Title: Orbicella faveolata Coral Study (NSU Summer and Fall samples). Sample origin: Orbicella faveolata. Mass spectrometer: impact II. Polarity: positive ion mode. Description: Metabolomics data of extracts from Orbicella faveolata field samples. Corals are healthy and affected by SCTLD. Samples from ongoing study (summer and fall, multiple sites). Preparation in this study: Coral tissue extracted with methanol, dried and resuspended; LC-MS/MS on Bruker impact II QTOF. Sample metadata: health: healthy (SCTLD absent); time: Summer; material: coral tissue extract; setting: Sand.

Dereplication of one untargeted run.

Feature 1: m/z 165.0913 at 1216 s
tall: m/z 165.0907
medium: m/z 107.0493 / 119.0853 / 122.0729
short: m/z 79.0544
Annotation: Likely formula C10H12O2 ([M+H]+, ion C10H13O2+).
Fragment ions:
79.0544 = C6H7+ loss of C4H6O2
107.0493 = C7H7O+ loss of C3H6O
119.0853 = C9H11+ loss of CH2O2
122.0729 = C8H10O+•
165.0907 = C10H13O2+ precursor

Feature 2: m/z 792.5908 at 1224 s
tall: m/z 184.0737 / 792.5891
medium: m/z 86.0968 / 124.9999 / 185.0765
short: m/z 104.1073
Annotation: [M+H]+ of PC O-38:6, C46H82NO7P (rule-based lipid annotation). Sum composition; the individual chains are not resolved.
Fragment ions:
86.0968 = C5H12N+
124.9999 = C2H6O4P+
792.5891 = C46H83NO7P+ precursor

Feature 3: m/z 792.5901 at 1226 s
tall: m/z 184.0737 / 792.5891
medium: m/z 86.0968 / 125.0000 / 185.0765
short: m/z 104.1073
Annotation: [M+H]+ of PC O-38:6, C46H82NO7P (rule-based lipid annotation). Sum composition; the individual chains are not resolved.
Fragment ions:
86.0968 = C5H12N+
125.0000 = C2H6O4P+
792.5891 = C46H83NO7P+ precursor

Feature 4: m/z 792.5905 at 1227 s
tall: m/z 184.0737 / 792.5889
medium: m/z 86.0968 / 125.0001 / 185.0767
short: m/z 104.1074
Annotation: [M+H]+ of PC O-38:6, C46H82NO7P (rule-based lipid annotation).
Fragment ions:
86.0968 = C5H12N+
125.0001 = C2H6O4P+
792.5889 = C46H83NO7P+ precursor

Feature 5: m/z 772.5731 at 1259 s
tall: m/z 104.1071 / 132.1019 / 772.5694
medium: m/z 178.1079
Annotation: Best ion formula, uncertain: C46H78NO8+.
Fragment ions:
104.1071 = C5H14NO+
132.1019 = C6H14NO2+
178.1079 = C7H16NO4+
772.5694 = C46H78NO8+ precursor
